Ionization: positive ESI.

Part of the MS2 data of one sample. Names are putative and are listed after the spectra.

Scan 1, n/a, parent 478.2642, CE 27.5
**++++ (> 60 %)** 281.174 [C16H25O4+]
**+++ (25–60 %)** 79.055 [C6H7+] / 93.070 [C7H9+]
**++ (5–25 %)** 55.055 [C4H7+] / 67.055 [C5H7+] / 69.071 [C5H9+] / 81.070 [C6H9+] / 83.050 [C5H7O+] / 83.086 [C6H11+] / 91.055 [C7H7+] / 95.050 [C6H7O+] / 95.086 [C7H11+] / 97.102 [C7H13+] / 105.070 [C8H9+] / 107.086 [C8H11+] / 119.086 [C9H11+] / 129.070 [C10H9+] / 133.101 [C10H13+] / 145.101 [C11H13+] / 147.117 [C11H15+] / 171.116 [C13H15+] / 189.128 [C13H17O+] / 207.138 [C13H19O2+] / 386.241 / 460.278
**+ (≤ 5 %)** 81.034 [C5H5O+] / 85.029 [C4H5O2+] / 161.133 [C12H17+]
Scan 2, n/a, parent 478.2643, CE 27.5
**++++ (> 60 %)** 281.174 [C16H25O4+]
**+++ (25–60 %)** 79.055 [C6H7+] / 93.070 [C7H9+]
**++ (5–25 %)** 55.055 [C4H7+] / 67.055 [C5H7+] / 69.070 [C5H9+] / 81.034 [C5H5O+] / 81.070 [C6H9+] / 83.050 [C5H7O+] / 85.029 [C4H5O2+] / 91.055 [C7H7+] / 95.050 [C6H7O+] / 95.086 [C7H11+] / 105.070 [C8H9+] / 107.086 [C8H11+] / 119.086 [C9H11+] / 121.101 [C9H13+] / 129.070 [C10H9+] / 133.102 [C10H13+] / 145.101 [C11H13+] / 147.117 [C11H15+] / 171.117 [C13H15+] / 207.138 [C13H19O2+] / 386.241 / 460.277
**+ (≤ 5 %)** 83.086 [C6H11+] / 161.133 [C12H17+] / 368.229 [C16H34NO8+]
Scan 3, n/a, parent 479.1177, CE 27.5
**++++ (> 60 %)** 317.065 [C16H13O7+]
**++ (5–25 %)** 85.029 [C4H5O2+] / 153.018 [C7H5O4+] / 302.042 [C15H10O7+•]
**+ (≤ 5 %)** 69.034 [C4H5O+] / 97.029 [C5H5O2+] / 229.049 [C13H9O4+] / 274.047 / 285.039 [C15H9O6+]
Scan 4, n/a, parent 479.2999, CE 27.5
**++++ (> 60 %)** 67.055 [C5H7+] / 81.070 [C6H9+] / 93.070 [C7H9+] / 479.300 [precursor]
**+++ (25–60 %)** 79.055 [C6H7+] / 81.034 [C5H5O+] / 91.055 [C7H7+] / 95.050 [C6H7O+] / 95.086 [C7H11+] / 105.070 [C8H9+] / 107.086 [C8H11+] / 193.122 [C12H17O2+] / 211.133 [C12H19O3+]
**++ (5–25 %)** 55.055 [C4H7+] / 69.071 [C5H9+] / 83.050 [C5H7O+] / 83.086 [C6H11+] / 85.029 [C4H5O2+] / 111.081 [C7H11O+] / 119.086 [C9H11+] / 121.101 [C9H13+] / 131.086 [C10H11+] / 133.101 [C10H13+] / 147.117 [C11H15+] / 149.132 [C11H17+] / 157.101 [C12H13+] / 175.111 [C12H15O+] / 461.289 [C27H41O6+ (H2O lost)]
Scan 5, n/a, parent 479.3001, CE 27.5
**++++ (> 60 %)** 81.070 [C6H9+] / 479.300 [precursor]
**+++ (25–60 %)** 67.055 [C5H7+] / 79.055 [C6H7+] / 81.034 [C5H5O+] / 91.055 [C7H7+] / 93.070 [C7H9+] / 105.070 [C8H9+] / 107.086 [C8H11+] / 193.122 [C12H17O2+] / 211.133 [C12H19O3+]
**++ (5–25 %)** 55.055 [C4H7+] / 69.071 [C5H9+] / 83.050 [C5H7O+] / 83.086 [C6H11+] / 85.029 [C4H5O2+] / 95.049 [C6H7O+] / 95.086 [C7H11+] / 111.081 [C7H11O+] / 119.086 [C9H11+] / 121.101 [C9H13+] / 131.085 [C10H11+] / 133.101 [C10H13+] / 147.117 [C11H15+] / 149.132 [C11H17+] / 157.101 [C12H13+] / 175.112 [C12H15O+] / 461.289 [C27H41O6+ (H2O lost)]
Scan 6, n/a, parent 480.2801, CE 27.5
**++++ (> 60 %)** 81.070 [C6H9+] / 85.029 [C4H5O2+]
**+++ (25–60 %)** 71.050 [C4H7O+] / 129.055 [C6H9O3+] / 137.132 [C10H17+]
**++ (5–25 %)** 67.055 [C5H7+] / 69.071 [C5H9+] / 79.055 [C6H7+] / 83.050 [C5H7O+] / 95.086 [C7H11+] / 97.029 [C5H5O2+] / 137.060 [C8H9O2+] / 139.039 [C7H7O3+] / 147.045 [C9H7O2+] / 147.065 [C6H11O4+] / 153.018 [C7H5O4+] / 162.067 / 164.092 [C6H14NO4+] / 319.046
**+ (≤ 5 %)** 57.034 [C3H5O+] / 91.055 [C7H7+] / 111.044 [C6H7O2+] / 127.039 [C6H7O3+] / 145.049 [C6H9O4+] / 149.132 [C11H17+] / 273.039 / 301.034 / 431.076
Scan 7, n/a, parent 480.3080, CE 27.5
**++++ (> 60 %)** 339.289 [C21H39O3+]
**++ (5–25 %)** 55.055 [C4H7+] / 57.034 [C3H5O+] / 57.071 [C4H9+] / 67.055 [C5H7+] / 69.071 [C5H9+] / 81.070 [C6H9+] / 83.086 [C6H11+] / 93.070 [C7H9+] / 95.086 [C7H11+] / 97.102 [C7H13+] / 308.295 [C20H38NO+]
**+ (≤ 5 %)** 71.086 / 79.055 [C6H7+] / 107.086 [C8H11+] / 109.101 [C8H13+] / 121.101 [C9H13+] / 135.117
Scan 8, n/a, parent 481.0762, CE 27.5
**++++ (> 60 %)** 371.039 [C18H11O9+]
**+++ (25–60 %)** 481.076 [precursor]
**++ (5–25 %)** 135.044 [C8H7O2+] / 153.018 [C7H5O4+] / 163.039 [C9H7O3+] / 287.018 / 297.039 [C16H9O6+] / 301.034 [C15H9O7+] / 315.049 [C16H11O7+] / 319.043 / 329.029 [C16H9O8+] / 343.045 [C17H11O8+]
**+ (≤ 5 %)** 111.008 / 219.029 / 231.028 / 235.023 [C11H7O6+] / 255.029 / 259.023 [C13H7O6+] / 269.044 [C15H9O5+] / 273.039 / 411.070
Scan 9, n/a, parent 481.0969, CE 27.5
**++++ (> 60 %)** 319.044 [C15H11O8+]
**++ (5–25 %)** 85.029 [C4H5O2+] / 153.018 [C7H5O4+]
**+ (≤ 5 %)** 69.034 [C4H5O+] / 97.029 [C5H5O2+] / 127.039 [C6H7O3+] / 165.018 [C8H5O4+] / 217.049 [C12H9O4+] / 245.044 [C13H9O5+] / 273.040 [C14H9O6+]
Scan 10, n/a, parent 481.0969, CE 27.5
**++++ (> 60 %)** 319.044 [C15H11O8+]
**++ (5–25 %)** 153.018 [C7H5O4+]
**+ (≤ 5 %)** 165.018 [C8H5O4+] / 217.049 [C12H9O4+] / 245.044 [C13H9O5+] / 273.039 [C14H9O6+] / 481.097 [precursor]
Scan 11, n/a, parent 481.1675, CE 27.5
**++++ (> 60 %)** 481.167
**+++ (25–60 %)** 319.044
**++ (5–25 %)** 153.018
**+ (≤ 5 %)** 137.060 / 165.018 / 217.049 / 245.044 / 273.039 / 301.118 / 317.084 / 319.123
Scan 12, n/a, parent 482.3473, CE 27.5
**++++ (> 60 %)** 275.200 [C18H27O2+]
**+++ (25–60 %)** 293.211 [C18H29O3+]
**++ (5–25 %)** 55.055 [C4H7+] / 67.055 [C5H7+] / 69.071 [C5H9+] / 79.055 [C6H7+] / 81.070 [C6H9+] / 83.086 [C6H11+] / 91.055 [C7H7+] / 93.070 [C7H9+] / 95.050 [C6H7O+] / 95.086 [C7H11+] / 105.070 [C8H9+] / 107.049 [C7H7O+] / 107.086 [C8H11+] / 109.102 [C8H13+] / 117.070 [C9H9+] / 119.086 [C9H11+] / 121.101 [C9H13+] / 131.086 [C10H11+] / 133.101 [C10H13+] / 145.101 [C11H13+] / 147.117 [C11H15+] / 149.096 [C10H13O+] / 163.112 [C11H15O+] / 223.132 [C13H19O3+] / 239.179 [C18H23+] / 257.189
Scan 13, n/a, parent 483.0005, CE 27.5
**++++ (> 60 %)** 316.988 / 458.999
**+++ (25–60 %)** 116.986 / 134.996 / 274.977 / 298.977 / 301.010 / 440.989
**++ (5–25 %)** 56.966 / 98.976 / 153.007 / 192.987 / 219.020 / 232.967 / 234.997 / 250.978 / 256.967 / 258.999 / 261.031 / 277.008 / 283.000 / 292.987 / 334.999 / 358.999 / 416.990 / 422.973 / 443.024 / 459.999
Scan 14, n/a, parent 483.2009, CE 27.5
**++++ (> 60 %)** 139.039 [C7H7O3+]
**++ (5–25 %)** 123.044 [C7H7O2+] / 161.060 [C10H9O2+] / 163.039 [C9H7O3+] / 173.060 [C11H9O2+] / 179.034 [C9H7O4+] / 187.075 [C12H11O2+] / 199.075 [C13H11O2+] / 313.070 [C17H13O6+] / 315.159 [C19H23O4+] / 447.179 [C27H27O6+ (2 H2O lost)] / 465.191 [C27H29O7+ (H2O lost)] / 483.202 [precursor]
**+ (≤ 5 %)** 55.055 / 81.070 / 95.086 / 111.044 / 151.039 / 295.060 / 327.158 / 333.169 [C19H25O5+] / 339.159 [C21H23O4+] / 345.169 [C20H25O5+]
Scan 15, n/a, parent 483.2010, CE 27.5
**++++ (> 60 %)** 139.039 [C7H7O3+]
**++ (5–25 %)** 123.044 [C7H7O2+] / 161.060 [C10H9O2+] / 163.039 [C9H7O3+] / 173.060 [C11H9O2+] / 179.034 [C9H7O4+] / 187.075 [C12H11O2+] / 199.075 [C13H11O2+] / 315.159 [C19H23O4+] / 339.159 [C21H23O4+] / 345.169 [C20H25O5+] / 447.180 [C27H27O6+ (2 H2O lost)] / 465.191 [C27H29O7+ (H2O lost)] / 483.202 [precursor]
**+ (≤ 5 %)** 67.055 [C5H7+] / 111.044 / 151.039 [C8H7O3+] / 201.091 [C13H13O2+] / 211.075 / 283.061 / 295.060 [C17H11O5+] / 313.070 [C17H13O6+] / 327.158 [C20H23O4+] / 333.170 [C19H25O5+] / 357.168 / 421.164
Scan 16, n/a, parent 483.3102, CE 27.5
**++++ (> 60 %)** 105.070 [C8H9+] / 119.086 [C9H11+] / 145.101 [C11H13+]
**+++ (25–60 %)** 81.070 [C6H9+] / 91.055 [C7H7+] / 93.070 [C7H9+] / 95.086 [C7H11+] / 107.086 [C8H11+] / 121.101 [C9H13+] / 131.086 [C10H11+] / 133.101 [C10H13+] / 143.085 [C11H11+] / 147.117 [C11H15+] / 157.101 [C12H13+] / 159.117 [C12H15+] / 161.132 [C12H17+] / 171.117 [C13H15+] / 173.132 [C13H17+] / 183.117 [C14H15+] / 184.073 / 185.132 [C14H17+] / 187.148 [C14H19+] / 199.148 [C15H19+] / 201.164 [C15H21+] / 419.294 / 435.289 / 437.305 / 483.311 [precursor]
Scan 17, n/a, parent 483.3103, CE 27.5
**++++ (> 60 %)** 139.039 [C7H7O3+]
**+++ (25–60 %)** 105.070 [C8H9+] / 119.086 [C9H11+] / 145.101 [C11H13+] / 163.039 [C9H7O3+] / 173.132 [C13H17+] / 483.311 [precursor]
**++ (5–25 %)** 81.070 [C6H9+] / 91.055 [C7H7+] / 93.070 [C7H9+] / 95.086 [C7H11+] / 107.086 [C8H11+] / 121.101 [C9H13+] / 131.085 [C10H11+] / 133.101 [C10H13+] / 143.085 [C11H11+] / 147.117 [C11H15+] / 157.101 [C12H13+] / 159.117 [C12H15+] / 171.117 [C13H15+] / 173.060 [C11H9O2+] / 175.148 [C13H19+] / 185.132 [C14H17+] / 187.148 [C14H19+] / 191.143 [C13H19O+] / 199.148 [C15H19+] / 315.159 [C19H23O4+] / 437.305 [C29H41O3+ (CH2O2 lost)]
Scan 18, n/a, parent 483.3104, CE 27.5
**++++ (> 60 %)** 69.034 [C4H5O+] / 99.045 [C5H7O2+] / 119.086 [C9H11+] / 145.101 [C11H13+] / 187.148 [C14H19+]
**+++ (25–60 %)** 81.071 [C6H9+] / 91.055 [C7H7+] / 93.070 [C7H9+] / 95.086 [C7H11+] / 105.070 [C8H9+] / 107.086 [C8H11+] / 109.101 [C8H13+] / 131.086 [C10H11+] / 133.101 [C10H13+] / 139.039 [C7H7O3+] / 143.086 [C11H11+] / 147.117 [C11H15+] / 157.101 [C12H13+] / 159.117 [C12H15+] / 161.132 [C12H17+] / 163.039 [C9H7O3+] / 173.132 [C13H17+] / 183.117 [C14H15+] / 185.133 [C14H17+] / 201.164 [C15H21+] / 315.159 [C19H23O4+] / 465.300 [C30H41O4+ (H2O lost)] / 483.313 [precursor]
Scan 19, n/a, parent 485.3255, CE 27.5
**++++ (> 60 %)** 437.305 [C29H41O3+ (CH4O2 lost)]
**++ (5–25 %)** 81.069 [C6H9+] / 91.053 / 93.069 / 95.084 / 105.068 / 107.084 / 109.100 / 119.084 / 121.100 / 131.084 / 133.099 / 143.085 [C11H11+] / 145.101 [C11H13+] / 147.117 [C11H15+] / 157.101 [C12H13+] / 159.117 [C12H15+] / 161.132 [C12H17+] / 171.117 [C13H15+] / 173.132 [C13H17+] / 185.132 [C14H17+] / 187.148 [C14H19+] / 199.148 [C15H19+] / 478.331 / 485.326 [precursor]
**+ (≤ 5 %)** 67.054 [C5H7+] / 213.163 [C16H21+] / 421.310 [C29H41O2+ (CH2O2 + H2O lost)]
Scan 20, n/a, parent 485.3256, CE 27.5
**++++ (> 60 %)** 119.086 [C9H11+] / 145.101 [C11H13+]
**+++ (25–60 %)** 81.071 [C6H9+] / 93.070 [C7H9+] / 95.086 [C7H11+] / 105.070 [C8H9+] / 107.086 [C8H11+] / 121.101 [C9H13+] / 131.085 [C10H11+] / 133.101 [C10H13+] / 143.085 [C11H11+] / 147.117 [C11H15+] / 157.101 [C12H13+] / 159.117 [C12H15+] / 161.133 [C12H17+] / 173.133 [C13H17+] / 175.148 [C13H19+] / 185.132 / 187.148 [C14H19+] / 199.148 [C15H19+] / 201.164 [C15H21+] / 403.299 / 421.310 [C29H41O2+ (CH2O2 + H2O lost)] / 439.321 [C29H43O3+ (CH2O2 lost)] / 449.306 [C30H41O3+ (2 H2O lost)] / 467.316 [C30H43O4+ (H2O lost)] / 485.327 [precursor]
**++ (5–25 %)** 109.101 [C8H13+]
Scan 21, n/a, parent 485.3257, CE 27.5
**++++ (> 60 %)** 69.034 [C4H5O+] / 119.086 [C9H11+] / 145.101 [C11H13+] / 159.117 [C12H15+] / 187.148 [C14H19+]
**+++ (25–60 %)** 81.071 [C6H9+] / 93.070 [C7H9+] / 95.086 [C7H11+] / 99.044 [C5H7O2+] / 105.070 [C8H9+] / 107.086 [C8H11+] / 109.029 [C6H5O2+] / 121.101 [C9H13+] / 131.085 [C10H11+] / 133.101 [C10H13+] / 157.101 [C12H13+] / 161.132 [C12H17+] / 185.132 [C14H17+] / 189.164 [C14H21+] / 197.132 [C15H17+] / 203.143 [C14H19O+] / 215.143 [C15H19O+] / 233.154 [C15H21O2+] / 235.169 [C15H23O2+] / 247.169 [C16H23O2+] / 421.310 [C29H41O2+ (CH2O2 + H2O lost)] / 439.321 [C29H43O3+ (CH2O2 lost)] / 449.305 [C30H41O3+ (2 H2O lost)]
Scan 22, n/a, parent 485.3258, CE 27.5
**++++ (> 60 %)** 485.327 [precursor]
**+++ (25–60 %)** 81.071 [C6H9+] / 93.070 [C7H9+] / 95.086 [C7H11+] / 105.070 [C8H9+] / 107.086 [C8H11+] / 119.086 [C9H11+] / 121.101 [C9H13+] / 133.101 [C10H13+] / 145.101 [C11H13+] / 187.148 [C14H19+] / 421.310 [C29H41O2+ (CH2O2 + H2O lost)] / 467.316 [C30H43O4+ (H2O lost)]
**++ (5–25 %)** 91.055 [C7H7+] / 109.101 [C8H13+] / 131.086 [C10H11+] / 143.085 [C11H11+] / 147.117 [C11H15+] / 157.101 [C12H13+] / 159.117 [C12H15+] / 171.117 [C13H15+] / 173.132 [C13H17+] / 175.148 [C13H19+] / 185.132 / 189.164 [C14H21+] / 233.153 [C15H21O2+] / 439.320 [C29H43O3+ (CH2O2 lost)] / 449.305 [C30H41O3+ (2 H2O lost)]

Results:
1 (478.2642): Ion C22H40NO10+, likely [M+NH4]+ of C22H36O10; structure open.
2 (478.2643): Ion C22H40NO10+, likely [M+NH4]+ of C22H36O10; structure open.
3 (479.1177): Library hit: Isorhamnetin-3-O-glucoside; C22H22O12; [M+H]+; COc1cc(-c2oc3cc(O)cc(O)c3c(=O)c2OC2OC(CO)C(O)C(O)C2O)ccc1O. Isomers are not excluded.
4 (479.2999): Ion formula C27H43O7+; adduct and structure open.
5 (479.3001): Ion formula C27H43O7+; adduct and structure open.
6 (480.2801): Ion C22H42NO10+, likely [M+NH4]+ of C22H38O10; structure open.
7 (480.3080): Lipid: LPE 18:1 (C23H46NO7P, [M+H]+).
8 (481.0762): Ion formula C24H17O11+; adduct and structure open.
9 (481.0969): Neutral formula C21H20O13 ([M+H]+); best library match Myricetin-3-O-galactoside, SMILES O=c1c(OC2OC(CO)C(O)C(O)C2O)c(-c2cc(O)c(O)c(O)c2)oc2cc(O)cc(O)c12. A positional isomer or stereoisomer could give the same spectrum.
10 (481.0969): [M+H]+, C21H20O13, O=c1c(OC2OC(CO)C(O)C(O)C2O)c(-c2cc(O)c(O)c(O)c2)oc2cc(O)cc(O)c12, Myricetin-3-O-galactoside [level 2] Stereochemistry is not determined.
11 (481.1675): Unknown.
12 (482.3473): Ion formula C27H48NO6+; adduct and structure open.
13 (483.0005): No annotation.
14 (483.2009): Ion formula C27H31O8+; adduct and structure open.
15 (483.2010): Ion formula C27H31O8+; adduct and structure open.
16 (483.3102): Level 3: related to the [M+H-H2O]+ ion of Alisol F 24-acetate, CC(=O)OC(C1CC(C)C2=C3CC(O)C4C5(C)CCC(=O)C(C)(C)C5CCC4(C)C3(C)CC2O1)C(C)(C)O, with -C2H6 (-30.0470 Da). That gives C30H43O5+. The link is tentative.
17 (483.3103): Ion formula C30H43O5+; adduct and structure open.
18 (483.3104): Ion formula C30H43O5+; adduct and structure open.
19 (485.3255): Ion formula C30H45O5+; adduct and structure open.
20 (485.3256): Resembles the [M+H-H2O]+ spectrum of Asiatic Acid (CC1CCC2(C(=O)O)CCC3(C)C(=CCC4C5(C)CC(O)C(O)C(C)(CO)C5CCC43C)C2C1C, m/z 471.3469); the precursor differs by +O -H2. Ion formula C30H45O5+. Reads as CH2 oxidized to a carbonyl. The formula is firmer than the structure.
21 (485.3257): Ion formula C30H45O5+; adduct and structure open.
22 (485.3258): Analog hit: Asiatic Acid | CC1CCC2(C(=O)O)CCC3(C)C(=CCC4C5(C)CC(O)C(O)C(C)(CO)C5CCC43C)C2C1C | [M+H-H2O]+ | delta +13.9793 | +O -H2. That gives C30H45O5+. Suggests CH2 oxidized to a carbonyl. The formula is firmer than the structure.
